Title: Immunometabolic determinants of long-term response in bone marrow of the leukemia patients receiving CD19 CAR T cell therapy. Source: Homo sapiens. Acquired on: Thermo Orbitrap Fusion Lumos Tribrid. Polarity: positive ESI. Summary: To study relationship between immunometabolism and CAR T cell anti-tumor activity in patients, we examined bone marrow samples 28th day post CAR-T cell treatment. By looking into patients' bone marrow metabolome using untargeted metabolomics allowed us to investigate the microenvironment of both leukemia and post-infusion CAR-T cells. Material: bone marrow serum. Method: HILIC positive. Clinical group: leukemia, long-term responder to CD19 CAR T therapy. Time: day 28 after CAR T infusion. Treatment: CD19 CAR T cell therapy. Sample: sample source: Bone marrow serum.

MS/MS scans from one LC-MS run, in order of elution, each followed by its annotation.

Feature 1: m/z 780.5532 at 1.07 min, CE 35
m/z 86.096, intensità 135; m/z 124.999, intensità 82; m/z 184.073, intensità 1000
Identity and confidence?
Ion formula C42H80NNaO8P+; adduct and structure open. Class: Glycerophospholipids. This ion alone may not settle the call.
Annotated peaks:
- m/z 86.096 C5H12N+

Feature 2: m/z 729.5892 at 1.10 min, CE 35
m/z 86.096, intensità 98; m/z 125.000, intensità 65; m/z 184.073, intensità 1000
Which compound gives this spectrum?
Likely formula C41H81N2O6P ([M+H]+, ion C41H82N2O6P+). Class: Sphingolipids.
Annotated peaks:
- m/z 86.096 C5H12N+
- m/z 125.000 C2H6O4P+
- m/z 184.073 C5H15NO4P+

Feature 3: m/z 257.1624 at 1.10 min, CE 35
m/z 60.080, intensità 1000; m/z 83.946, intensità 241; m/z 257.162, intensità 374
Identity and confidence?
Likely formula C14H22N2O ([M+Na]+, ion C14H22N2NaO+). Class: Benzene and substituted derivatives. This ion alone may not settle the call.
Annotated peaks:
- m/z 60.080 C3H10N+ (C11H12NNaO lost)
- m/z 257.162 precursor

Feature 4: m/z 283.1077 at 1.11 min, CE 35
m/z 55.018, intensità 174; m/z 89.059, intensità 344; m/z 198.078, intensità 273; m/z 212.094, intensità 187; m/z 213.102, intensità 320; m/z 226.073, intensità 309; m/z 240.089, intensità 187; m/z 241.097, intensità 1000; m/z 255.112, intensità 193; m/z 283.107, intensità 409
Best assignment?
Not annotated.

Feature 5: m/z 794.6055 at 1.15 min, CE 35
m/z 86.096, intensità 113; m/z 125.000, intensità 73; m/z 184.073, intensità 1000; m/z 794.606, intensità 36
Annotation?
Level 3: PC O-38:5 | C46H84NO7P | [M+H]+. Sum composition; the individual chains are not resolved.
Annotated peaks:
- m/z 86.096 C5H12N+
- m/z 125.000 C2H6O4P+
- m/z 184.073 C5H15NO4P+
- m/z 794.606 precursor

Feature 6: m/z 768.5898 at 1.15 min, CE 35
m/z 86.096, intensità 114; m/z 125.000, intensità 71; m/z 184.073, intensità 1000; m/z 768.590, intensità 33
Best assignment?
Lipid: PC O-36:4 (C44H82NO7P, [M+H]+). Only the total of carbons and double bonds is known.
Annotated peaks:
- m/z 86.096 C5H12N+
- m/z 125.000 C2H6O4P+
- m/z 184.073 C5H15NO4P+
- m/z 768.590 precursor

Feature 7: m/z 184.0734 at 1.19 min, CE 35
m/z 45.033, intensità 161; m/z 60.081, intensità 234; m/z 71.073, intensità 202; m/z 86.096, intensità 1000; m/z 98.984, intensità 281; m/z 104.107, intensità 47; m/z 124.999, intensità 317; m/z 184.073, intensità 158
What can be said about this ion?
Ion formula C5H15NO4P+; adduct and structure open. May be an in-source fragment.
Annotated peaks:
- m/z 45.033 C2H5O+ (C3H10NO3P lost)
- m/z 60.081 C3H10N+ (C2H5O4P lost)
- m/z 86.096 C5H12N+ (H3PO4 lost)
- m/z 98.984 H4O4P+ (C5H11N lost)
- m/z 104.107 C5H14NO+ (HPO3 lost)
- m/z 124.999 C2H6O4P+ (C3H9N lost)
- m/z 184.073 precursor

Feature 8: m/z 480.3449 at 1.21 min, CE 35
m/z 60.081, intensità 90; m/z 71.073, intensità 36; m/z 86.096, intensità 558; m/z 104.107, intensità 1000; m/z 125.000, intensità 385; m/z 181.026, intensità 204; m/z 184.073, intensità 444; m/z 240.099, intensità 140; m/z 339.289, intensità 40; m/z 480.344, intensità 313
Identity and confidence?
Likely formula C24H50NO6P ([M+H]+, ion C24H51NO6P+). Class: Glycerophospholipids.
Annotated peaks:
- m/z 60.081 C3H10N+
- m/z 86.096 C5H12N+
- m/z 104.107 C5H14NO+
- m/z 125.000 C2H6O4P+
- m/z 181.026 C5H10O5P+
- m/z 184.073 C5H15NO4P+
- m/z 240.099 C8H19NO5P+
- m/z 339.289 C21H39O3+ (C3H12NO3P lost)
- m/z 480.344 precursor

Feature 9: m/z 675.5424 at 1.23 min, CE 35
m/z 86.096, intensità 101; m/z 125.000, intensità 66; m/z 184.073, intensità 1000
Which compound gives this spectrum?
Likely formula C37H75N2O6P ([M+H]+, ion C37H76N2O6P+).
Annotated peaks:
- m/z 86.096 C5H12N+
- m/z 125.000 C2H6O4P+
- m/z 184.073 C5H15NO4P+

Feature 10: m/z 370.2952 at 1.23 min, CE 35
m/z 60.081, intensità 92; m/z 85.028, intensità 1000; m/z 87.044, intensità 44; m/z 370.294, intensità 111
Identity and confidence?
CAR 14:1, C21H39NO4, [M+H]+; acylcarnitine by its class-specific fragments. The chain is known only by its carbons and double bonds.
Annotated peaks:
- m/z 60.081 C3H10N+
- m/z 85.028 C4H5O2+
- m/z 87.044 C4H7O2+
- m/z 370.294 precursor

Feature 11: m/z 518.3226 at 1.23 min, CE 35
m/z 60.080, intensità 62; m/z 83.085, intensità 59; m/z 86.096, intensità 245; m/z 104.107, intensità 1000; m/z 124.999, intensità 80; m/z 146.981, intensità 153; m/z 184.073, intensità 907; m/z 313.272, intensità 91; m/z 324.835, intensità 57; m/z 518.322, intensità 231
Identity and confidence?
Ion formula C24H50NNaO7P+; adduct and structure open. Class: Glycerophospholipids. This ion alone may not settle the call.
Annotated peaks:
- m/z 60.080 C3H10N+
- m/z 83.085 C6H11+
- m/z 86.096 C5H12N+
- m/z 104.107 C5H14NO+
- m/z 146.981 C2H5NaO4P+
- m/z 313.272 C19H37O3+
- m/z 518.322 precursor

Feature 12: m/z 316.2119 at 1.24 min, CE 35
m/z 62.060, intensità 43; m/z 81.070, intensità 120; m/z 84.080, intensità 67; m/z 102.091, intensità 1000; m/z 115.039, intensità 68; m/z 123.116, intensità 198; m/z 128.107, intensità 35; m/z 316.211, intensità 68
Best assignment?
Likely formula C16H29NO5 ([M+H]+, ion C16H30NO5+). Class: Fatty Acyls.
Structure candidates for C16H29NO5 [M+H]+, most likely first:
- COC(=O)CCC(=O)OCCN1C(C)(C)CC(O)CC1(C)C (0.06)
- CC1(C)CC(OC(=O)CCCC(=O)O)CC(C)(C)N1CCO (in silico) (0.03)
- COC(=O)CCC(=O)OC1CC(C)(C)N(CCO)C(C)(C)C1 (in silico) (0.03)
- not listed (0.88)
Annotated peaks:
- m/z 62.060 C2H8NO+
- m/z 81.070 C6H9+
- m/z 84.080 C5H10N+
- m/z 102.091 C5H12NO+
- m/z 115.039 C5H7O3+
- m/z 123.116 C9H15+ (C7H15NO5 lost)
- m/z 316.211 precursor

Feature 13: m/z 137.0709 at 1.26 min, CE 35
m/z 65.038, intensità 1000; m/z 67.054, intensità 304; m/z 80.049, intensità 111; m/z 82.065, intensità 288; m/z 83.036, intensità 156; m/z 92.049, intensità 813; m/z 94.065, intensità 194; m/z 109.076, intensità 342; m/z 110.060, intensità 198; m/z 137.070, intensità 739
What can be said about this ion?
Ion formula C7H9N2O+; adduct and structure open.
Annotated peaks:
- m/z 65.038 C5H5+ (C2H4N2O lost)
- m/z 67.054 C5H7+ (C2H2N2O lost)
- m/z 80.049 C5H6N+ (C2H3NO lost)
- m/z 82.065 C5H8N+ (C2HNO lost)
- m/z 92.049 C6H6N+ (CH3NO lost)
- m/z 94.065 C6H8N+ (HNCO lost)
- m/z 109.076 C6H9N2+ (CO lost)
- m/z 110.060 C6H8NO+ (HCN lost)
- m/z 137.070 precursor

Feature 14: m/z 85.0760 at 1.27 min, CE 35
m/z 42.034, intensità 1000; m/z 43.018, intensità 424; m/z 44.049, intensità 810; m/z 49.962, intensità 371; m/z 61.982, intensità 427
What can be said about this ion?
Ion formula C4H9N2+; adduct and structure open.
Annotated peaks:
- m/z 42.034 C2H4N+ (C2H5N lost)
- m/z 44.049 C2H6N+ (C2H3N lost)

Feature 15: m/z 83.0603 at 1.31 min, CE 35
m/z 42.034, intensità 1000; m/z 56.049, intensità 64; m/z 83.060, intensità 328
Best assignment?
Ion formula C4H7N2+; adduct and structure open.
Annotated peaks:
- m/z 42.034 C2H4N+ (C2H3N lost)
- m/z 56.049 C3H6N+ (HCN lost)
- m/z 83.060 precursor

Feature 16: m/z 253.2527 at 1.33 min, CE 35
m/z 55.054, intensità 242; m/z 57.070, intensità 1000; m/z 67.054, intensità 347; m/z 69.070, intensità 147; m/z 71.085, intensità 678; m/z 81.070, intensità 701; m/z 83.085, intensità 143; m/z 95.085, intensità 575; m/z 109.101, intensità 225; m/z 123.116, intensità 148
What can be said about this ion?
Ion formula C17H33O+; adduct and structure open. Class: Fatty Acyls.
Annotated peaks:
- m/z 55.054 C4H7+ (C13H26O lost)
- m/z 57.070 C4H9+ (C13H24O lost)
- m/z 67.054 C5H7+ (C12H26O lost)
- m/z 69.070 C5H9+ (C12H24O lost)
- m/z 71.085 C5H11+ (C12H22O lost)
- m/z 81.070 C6H9+ (C11H24O lost)
- m/z 83.085 C6H11+ (C11H22O lost)
- m/z 95.085 C7H11+ (C10H22O lost)
- m/z 109.101 C8H13+ (C9H20O lost)
- m/z 123.116 C9H15+ (C8H18O lost)

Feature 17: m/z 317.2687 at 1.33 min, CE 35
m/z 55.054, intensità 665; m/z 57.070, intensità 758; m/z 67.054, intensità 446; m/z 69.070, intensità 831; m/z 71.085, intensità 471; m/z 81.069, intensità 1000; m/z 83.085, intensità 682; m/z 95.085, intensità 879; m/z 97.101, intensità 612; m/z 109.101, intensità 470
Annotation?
Formula C18H36O4, ion [M+H]+. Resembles 9,10-Dihydroxystearic acid (CCCCCCCCC(O)C(O)CCCCCCCC(=O)O) but not peak for peak; possibly an isomer. The spectrum does not place double bonds or branches. Belongs to Fatty Acyls.
Annotated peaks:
- m/z 55.054 C4H7+
- m/z 57.070 C4H9+
- m/z 67.054 C5H7+
- m/z 69.070 C5H9+
- m/z 71.085 C5H11+
- m/z 81.069 C6H9+
- m/z 83.085 C6H11+
- m/z 95.085 C7H11+
- m/z 97.101 C7H13+
- m/z 109.101 C8H13+

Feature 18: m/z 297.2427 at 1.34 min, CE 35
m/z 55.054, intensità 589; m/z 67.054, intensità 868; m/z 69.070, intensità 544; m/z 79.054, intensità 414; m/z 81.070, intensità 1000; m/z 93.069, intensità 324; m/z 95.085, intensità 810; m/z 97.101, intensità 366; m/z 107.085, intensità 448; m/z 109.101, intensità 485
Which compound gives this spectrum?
Ion formula C18H33O3+; adduct and structure open.
Annotated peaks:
- m/z 55.054 C4H7+
- m/z 67.054 C5H7+
- m/z 69.070 C5H9+
- m/z 79.054 C6H7+
- m/z 81.070 C6H9+
- m/z 93.069 C7H9+
- m/z 95.085 C7H11+
- m/z 97.101 C7H13+
- m/z 107.085 C8H11+ (C10H22O3 lost)
- m/z 109.101 C8H13+ (C10H20O3 lost)

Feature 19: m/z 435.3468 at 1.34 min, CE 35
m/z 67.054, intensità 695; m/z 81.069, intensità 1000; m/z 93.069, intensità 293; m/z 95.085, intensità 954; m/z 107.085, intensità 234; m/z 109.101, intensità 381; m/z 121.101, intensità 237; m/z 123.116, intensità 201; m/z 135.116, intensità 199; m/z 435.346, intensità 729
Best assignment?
Ion formula C27H47O4+; adduct and structure open.
Annotated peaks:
- m/z 67.054 C5H7+
- m/z 81.069 C6H9+
- m/z 93.069 C7H9+
- m/z 95.085 C7H11+
- m/z 107.085 C8H11+
- m/z 109.101 C8H13+
- m/z 121.101 C9H13+
- m/z 123.116 C9H15+
- m/z 135.116 C10H15+
- m/z 435.346 precursor

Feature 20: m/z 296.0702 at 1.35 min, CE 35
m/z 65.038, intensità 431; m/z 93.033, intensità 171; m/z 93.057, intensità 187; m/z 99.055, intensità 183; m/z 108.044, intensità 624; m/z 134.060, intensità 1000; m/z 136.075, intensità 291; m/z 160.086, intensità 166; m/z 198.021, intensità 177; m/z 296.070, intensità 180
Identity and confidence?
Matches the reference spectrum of Acetyl-sulfamethoxazole. Formula C12H13N3O4S, ion [M+H]+, structure CC(=O)Nc1ccc(S(=O)(=O)Nc2cc(C)on2)cc1. Regioisomers cannot be ruled out by MS2. Compound class: Benzene and substituted derivatives.
Annotated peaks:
- m/z 65.038 C5H5+
- m/z 93.033 C6H5O+
- m/z 93.057 C6H7N+•
- m/z 99.055 C4H7N2O+ (*Nc1cc(C)on1)
- m/z 108.044 C6H6NO+ (C6H8N2O3S lost)
- m/z 134.060 C8H8NO+ (*c1ccc(NC(C)=O)cc1)
- m/z 136.075 C8H10NO+ (*c1ccc(NC(C)=O)cc1)
- m/z 160.086 C9H10N3+ (C3H4O4S lost)
- m/z 198.021 C8H8NO3S+ (*S(=O)(=O)c1ccc(NC(C)=O)cc1)
- m/z 296.070 precursor

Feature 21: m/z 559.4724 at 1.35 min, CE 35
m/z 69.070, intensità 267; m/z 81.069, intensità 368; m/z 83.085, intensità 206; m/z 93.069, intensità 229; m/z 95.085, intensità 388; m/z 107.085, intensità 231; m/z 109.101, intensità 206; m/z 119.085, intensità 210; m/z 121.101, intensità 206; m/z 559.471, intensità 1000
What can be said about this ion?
Best ion formula, uncertain: C36H63O4+.
Annotated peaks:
- m/z 69.070 C5H9+
- m/z 81.069 C6H9+
- m/z 83.085 C6H11+
- m/z 93.069 C7H9+
- m/z 95.085 C7H11+
- m/z 107.085 C8H11+
- m/z 109.101 C8H13+
- m/z 119.085 C9H11+
- m/z 121.101 C9H13+
- m/z 559.471 precursor

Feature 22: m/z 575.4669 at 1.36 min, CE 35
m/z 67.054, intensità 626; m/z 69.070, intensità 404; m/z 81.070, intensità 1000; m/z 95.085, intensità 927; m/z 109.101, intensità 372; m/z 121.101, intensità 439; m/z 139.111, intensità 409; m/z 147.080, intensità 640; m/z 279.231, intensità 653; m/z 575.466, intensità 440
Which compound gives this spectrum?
Best ion formula, uncertain: C36H63O5+.
Annotated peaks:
- m/z 67.054 C5H7+
- m/z 69.070 C5H9+
- m/z 81.070 C6H9+
- m/z 95.085 C7H11+
- m/z 109.101 C8H13+
- m/z 121.101 C9H13+
- m/z 139.111 C9H15O+
- m/z 147.080 C10H11O+
- m/z 279.231 C18H31O2+
- m/z 575.466 precursor

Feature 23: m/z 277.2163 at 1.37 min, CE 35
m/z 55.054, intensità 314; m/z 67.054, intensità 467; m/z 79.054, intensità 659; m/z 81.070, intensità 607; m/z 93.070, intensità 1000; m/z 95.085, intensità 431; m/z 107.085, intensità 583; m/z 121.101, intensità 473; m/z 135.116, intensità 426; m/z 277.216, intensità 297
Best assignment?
Ion formula C18H29O2+; adduct and structure open. Class: Fatty Acyls.
Annotated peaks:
- m/z 55.054 C4H7+
- m/z 67.054 C5H7+
- m/z 79.054 C6H7+ (C12H22O2 lost)
- m/z 81.070 C6H9+ (C12H20O2 lost)
- m/z 93.070 C7H9+ (C11H20O2 lost)
- m/z 95.085 C7H11+ (C11H18O2 lost)
- m/z 107.085 C8H11+ (C10H18O2 lost)
- m/z 121.101 C9H13+ (C9H16O2 lost)
- m/z 135.116 C10H15+ (C8H14O2 lost)
- m/z 277.216 precursor

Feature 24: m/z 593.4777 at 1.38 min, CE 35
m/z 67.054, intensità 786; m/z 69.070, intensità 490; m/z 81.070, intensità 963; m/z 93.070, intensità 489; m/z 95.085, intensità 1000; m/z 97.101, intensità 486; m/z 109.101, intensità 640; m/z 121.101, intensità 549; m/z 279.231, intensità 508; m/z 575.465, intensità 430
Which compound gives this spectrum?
Ion formula C36H65O6+; adduct and structure open.
Annotated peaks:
- m/z 67.054 C5H7+
- m/z 69.070 C5H9+
- m/z 81.070 C6H9+
- m/z 93.070 C7H9+
- m/z 95.085 C7H11+
- m/z 97.101 C7H13+
- m/z 109.101 C8H13+
- m/z 121.101 C9H13+
- m/z 279.231 C18H31O2+
- m/z 575.465 C36H63O5+ (H2O lost)

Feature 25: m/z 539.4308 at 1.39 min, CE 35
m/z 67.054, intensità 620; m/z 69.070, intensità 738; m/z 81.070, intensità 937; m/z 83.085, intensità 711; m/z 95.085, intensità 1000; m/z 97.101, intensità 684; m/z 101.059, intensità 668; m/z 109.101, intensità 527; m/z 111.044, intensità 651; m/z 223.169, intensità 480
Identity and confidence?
Level 4: C32H58O6 | [M+H]+.
Annotated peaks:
- m/z 67.054 C5H7+
- m/z 69.070 C5H9+
- m/z 81.070 C6H9+
- m/z 83.085 C6H11+
- m/z 95.085 C7H11+
- m/z 97.101 C7H13+
- m/z 101.059 C5H9O2+
- m/z 109.101 C8H13+
- m/z 111.044 C6H7O2+
- m/z 223.169 C14H23O2+

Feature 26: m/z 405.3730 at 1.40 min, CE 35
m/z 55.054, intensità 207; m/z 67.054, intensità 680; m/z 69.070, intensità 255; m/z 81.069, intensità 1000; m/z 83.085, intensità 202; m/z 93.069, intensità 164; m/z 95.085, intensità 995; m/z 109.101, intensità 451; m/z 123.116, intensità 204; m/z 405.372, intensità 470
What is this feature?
Ion formula C27H49O2+; adduct and structure open. Class: Fatty Acyls.
Annotated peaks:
- m/z 55.054 C4H7+
- m/z 67.054 C5H7+
- m/z 69.070 C5H9+
- m/z 81.069 C6H9+
- m/z 83.085 C6H11+
- m/z 93.069 C7H9+
- m/z 95.085 C7H11+
- m/z 109.101 C8H13+
- m/z 123.116 C9H15+
- m/z 405.372 precursor

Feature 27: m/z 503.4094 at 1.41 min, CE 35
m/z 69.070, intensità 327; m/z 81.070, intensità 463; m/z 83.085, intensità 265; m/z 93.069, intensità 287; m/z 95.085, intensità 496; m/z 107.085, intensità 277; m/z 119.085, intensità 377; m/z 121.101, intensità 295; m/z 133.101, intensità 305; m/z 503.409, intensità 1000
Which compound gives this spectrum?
Level 3: related to the [M+H-H2O]+ ion of Panaxatriol, CC1(C)CCCC(C)(C2CCC3(C)C2C(O)CC2C4(C)CCC(O)C(C)(C)C4C(O)CC23C)O1, with +C2H4O (+44.0262 Da). That gives C32H55O4+. The link is tentative.
Annotated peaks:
- m/z 69.070 C5H9+
- m/z 81.070 C6H9+
- m/z 83.085 C6H11+
- m/z 93.069 C7H9+
- m/z 95.085 C7H11+
- m/z 107.085 C8H11+
- m/z 119.085 C9H11+
- m/z 121.101 C9H13+
- m/z 133.101 C10H13+
- m/z 503.409 precursor

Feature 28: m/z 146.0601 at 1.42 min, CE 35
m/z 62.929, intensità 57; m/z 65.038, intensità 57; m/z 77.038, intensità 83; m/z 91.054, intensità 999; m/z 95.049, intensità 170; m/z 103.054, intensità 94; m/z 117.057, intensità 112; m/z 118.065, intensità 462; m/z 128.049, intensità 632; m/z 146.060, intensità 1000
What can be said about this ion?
Ion formula C9H8NO+; adduct and structure open.
Annotated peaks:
- m/z 65.038 C5H5+ (C4H3NO lost)
- m/z 77.038 C6H5+ (C3H3NO lost)
- m/z 91.054 C7H7+ (C2HNO lost)
- m/z 103.054 C8H7+ (HNCO lost)
- m/z 117.057 C8H7N+•
- m/z 118.065 C8H8N+ (CO lost)
- m/z 128.049 C9H6N+ (H2O lost)
- m/z 146.060 precursor

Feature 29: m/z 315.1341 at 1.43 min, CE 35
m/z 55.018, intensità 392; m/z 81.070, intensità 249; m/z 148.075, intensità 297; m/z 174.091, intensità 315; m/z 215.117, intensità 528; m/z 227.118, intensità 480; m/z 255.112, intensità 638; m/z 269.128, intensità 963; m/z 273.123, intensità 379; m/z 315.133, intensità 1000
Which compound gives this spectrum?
Ion formula C17H19N2O4+; adduct and structure open.
Structure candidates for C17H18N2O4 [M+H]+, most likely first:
- C=CC1=C(C)C(=O)NC1=Cc1[nH]c(C=O)c(CCC(=O)O)c1C (0.20)
- C=CC1=C(C)C(=Cc2[nH]c(C=O)c(CCC(=O)O)c2C)NC1=O (0.05)
- not listed (0.75)
Annotated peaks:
- m/z 55.018 C3H3O+
- m/z 81.070 C6H9+
- m/z 148.075 C9H10NO+ (C8H9NO3 lost)
- m/z 174.091 C11H12NO+ (C6H7NO3 lost)
- m/z 215.117 C13H15N2O+ (C4H4O3 lost)
- m/z 227.118 C14H15N2O+ (C3H4O3 lost)
- m/z 255.112 C15H15N2O2+ (C2H4O2 lost)
- m/z 269.128 C16H17N2O2+ (CH2O2 lost)
- m/z 273.123 C15H17N2O3+ (C2H2O lost)
- m/z 315.133 precursor

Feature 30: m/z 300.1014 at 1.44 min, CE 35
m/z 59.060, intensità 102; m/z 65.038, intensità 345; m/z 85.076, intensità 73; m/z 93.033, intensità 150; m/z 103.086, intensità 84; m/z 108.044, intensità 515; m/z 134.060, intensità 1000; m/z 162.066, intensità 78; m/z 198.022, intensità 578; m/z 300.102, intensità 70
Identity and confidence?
Likely formula C12H17N3O4S ([M+H]+, ion C12H18N3O4S+). Class: Benzene and substituted derivatives.
Annotated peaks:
- m/z 59.060 C2H7N2+
- m/z 65.038 C5H5+
- m/z 85.076 C4H9N2+
- m/z 93.033 C6H5O+
- m/z 103.086 C4H11N2O+ (C8H7NO3S lost)
- m/z 108.044 C6H6NO+ (C6H12N2O3S lost)
- m/z 134.060 C8H8NO+ (C4H10N2O3S lost)
- m/z 162.066 C8H8N3O+ (C4H10O3S lost)
- m/z 198.022 C8H8NO3S+ (C4H10N2O lost)
- m/z 300.102 precursor

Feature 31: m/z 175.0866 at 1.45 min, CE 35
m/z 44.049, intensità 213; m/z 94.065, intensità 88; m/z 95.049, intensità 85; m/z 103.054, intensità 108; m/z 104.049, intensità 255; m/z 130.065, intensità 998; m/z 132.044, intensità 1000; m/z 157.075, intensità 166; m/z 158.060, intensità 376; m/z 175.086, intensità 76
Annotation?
Ion formula C10H11N2O+; adduct and structure open. May be an in-source fragment.
Annotated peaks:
- m/z 44.049 C2H6N+ (C8H5NO lost)
- m/z 94.065 C6H8N+ (C4H3NO lost)
- m/z 95.049 C6H7O+ (C4H4N2 lost)
- m/z 103.054 C8H7+ (C2H4N2O lost)
- m/z 104.049 C7H6N+ (C3H5NO lost)
- m/z 130.065 C9H8N+ (CH3NO lost)
- m/z 132.044 C8H6NO+ (C2H5N lost)
- m/z 157.075 C10H9N2+ (H2O lost)
- m/z 158.060 C10H8NO+ (NH3 lost)
- m/z 175.086 precursor

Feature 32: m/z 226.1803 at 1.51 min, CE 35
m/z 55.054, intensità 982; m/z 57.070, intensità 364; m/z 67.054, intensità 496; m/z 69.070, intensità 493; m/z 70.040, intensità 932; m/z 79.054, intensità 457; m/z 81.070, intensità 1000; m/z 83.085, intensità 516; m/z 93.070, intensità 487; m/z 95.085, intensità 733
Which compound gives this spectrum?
Ion formula C13H24NO2+; adduct and structure open.
Annotated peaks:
- m/z 55.054 C4H7+ (C9H17NO2 lost)
- m/z 57.070 C4H9+ (C9H15NO2 lost)
- m/z 67.054 C5H7+ (C8H17NO2 lost)
- m/z 69.070 C5H9+ (C8H15NO2 lost)
- m/z 79.054 C6H7+ (C7H17NO2 lost)
- m/z 81.070 C6H9+ (C7H15NO2 lost)
- m/z 83.085 C6H11+ (C7H13NO2 lost)
- m/z 93.070 C7H9+ (C6H15NO2 lost)
- m/z 95.085 C7H11+ (C6H13NO2 lost)

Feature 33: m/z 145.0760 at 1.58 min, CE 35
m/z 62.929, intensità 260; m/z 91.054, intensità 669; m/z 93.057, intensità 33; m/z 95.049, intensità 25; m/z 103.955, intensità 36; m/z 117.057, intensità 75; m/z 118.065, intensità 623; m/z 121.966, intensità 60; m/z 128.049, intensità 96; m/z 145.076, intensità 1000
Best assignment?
Likely formula C9H8N2 ([M+H]+, ion C9H9N2+).
Structure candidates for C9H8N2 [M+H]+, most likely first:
- 3-Aminoquinoline, Nc1cnc2ccccc2c1 (0.25)
- 5-aminoisoquinoline, Nc1cccc2cnccc12 (0.06)
- not listed (0.69)
Annotated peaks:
- m/z 91.054 C7H7+ (C2H2N2 lost)
- m/z 117.057 C8H7N+•
- m/z 118.065 C8H8N+ (HCN lost)
- m/z 128.049 C9H6N+ (NH3 lost)
- m/z 145.076 precursor

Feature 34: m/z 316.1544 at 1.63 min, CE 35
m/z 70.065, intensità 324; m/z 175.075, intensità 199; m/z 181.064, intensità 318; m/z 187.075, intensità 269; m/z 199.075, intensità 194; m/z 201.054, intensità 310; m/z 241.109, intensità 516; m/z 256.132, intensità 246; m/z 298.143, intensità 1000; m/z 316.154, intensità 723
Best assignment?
[M+H]+ of C18H21NO4. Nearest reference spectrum oxycodone, COc1ccc2c3c1OC1C(=O)CCC4(O)C(C2)N(C)CCC314; the fit is partial, so an isomer is as likely. Class: Phenanthrenes and derivatives.
Annotated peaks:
- m/z 175.075 C11H11O2+ (C7H11NO2 lost)
- m/z 181.064 C13H9O+ (C5H13NO3 lost)
- m/z 187.075 C12H11O2+ (C6H11NO2 lost)
- m/z 199.075 C13H11O2+ (C5H11NO2 lost)
- m/z 241.109 C15H15NO2+•
- m/z 256.132 C16H18NO2+ (C2H4O2 lost)
- m/z 298.143 C18H20NO3+ (H2O lost)
- m/z 316.154 precursor

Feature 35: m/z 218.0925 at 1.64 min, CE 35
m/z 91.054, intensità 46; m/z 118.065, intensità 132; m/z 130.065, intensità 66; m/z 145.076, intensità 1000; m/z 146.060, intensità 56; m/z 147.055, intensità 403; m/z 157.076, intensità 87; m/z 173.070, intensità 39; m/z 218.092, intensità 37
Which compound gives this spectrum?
Likely formula C11H11N3O2 ([M+H]+, ion C11H12N3O2+).
Annotated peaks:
- m/z 91.054 C7H7+ (C4H5N3O2 lost)
- m/z 118.065 C8H8N+ (C3H4N2O2 lost)
- m/z 130.065 C9H8N+ (C2H4N2O2 lost)
- m/z 145.076 C9H9N2+ (C2H3NO2 lost)
- m/z 146.060 C9H8NO+ (C2H4N2O lost)
- m/z 147.055 C8H7N2O+ (C3H5NO lost)
- m/z 157.076 C10H9N2+ (CH3NO2 lost)
- m/z 218.092 precursor

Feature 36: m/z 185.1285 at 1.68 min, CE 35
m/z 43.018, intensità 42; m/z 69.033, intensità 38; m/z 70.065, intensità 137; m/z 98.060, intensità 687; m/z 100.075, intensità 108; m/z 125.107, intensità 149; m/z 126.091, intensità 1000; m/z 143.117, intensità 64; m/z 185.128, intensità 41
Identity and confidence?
Ion formula C9H17N2O2+; adduct and structure open. Class: Pyrrolidines.
Annotated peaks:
- m/z 43.018 C2H3O+ (C7H14N2O lost)
- m/z 70.065 C4H8N+ (C5H9NO2 lost)
- m/z 98.060 C5H8NO+ (C4H9NO lost)
- m/z 100.075 C5H10NO+ (C4H7NO lost)
- m/z 125.107 C7H13N2+ (C2H4O2 lost)
- m/z 126.091 C7H12NO+ (C2H5NO lost)
- m/z 143.117 C7H15N2O+ (C2H2O lost)
- m/z 185.128 precursor

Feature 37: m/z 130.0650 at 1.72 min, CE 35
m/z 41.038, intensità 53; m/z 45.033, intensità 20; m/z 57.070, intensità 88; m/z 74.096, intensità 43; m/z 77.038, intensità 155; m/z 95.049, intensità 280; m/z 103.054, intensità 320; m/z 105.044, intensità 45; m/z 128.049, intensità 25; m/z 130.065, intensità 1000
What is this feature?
Ion formula C9H8N+; adduct and structure open.
Annotated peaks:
- m/z 41.038 C3H5+ (C6H3N lost)
- m/z 77.038 C6H5+ (C3H3N lost)
- m/z 103.054 C8H7+ (HCN lost)
- m/z 130.065 precursor

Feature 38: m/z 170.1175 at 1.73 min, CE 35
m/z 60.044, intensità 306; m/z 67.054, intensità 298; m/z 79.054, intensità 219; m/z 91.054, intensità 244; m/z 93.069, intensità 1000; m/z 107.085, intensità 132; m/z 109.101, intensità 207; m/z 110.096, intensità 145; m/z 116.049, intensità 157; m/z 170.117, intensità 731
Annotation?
Ion formula C9H16NO2+; adduct and structure open.
Annotated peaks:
- m/z 60.044 C2H6NO+ (C7H10O lost)
- m/z 67.054 C5H7+ (C4H9NO2 lost)
- m/z 79.054 C6H7+ (C3H9NO2 lost)
- m/z 91.054 C7H7+ (C2H9NO2 lost)
- m/z 93.069 C7H9+ (C2H7NO2 lost)
- m/z 107.085 C8H11+ (CH5NO2 lost)
- m/z 109.101 C8H13+ (CH3NO2 lost)
- m/z 110.096 C7H12N+ (C2H4O2 lost)
- m/z 170.117 precursor
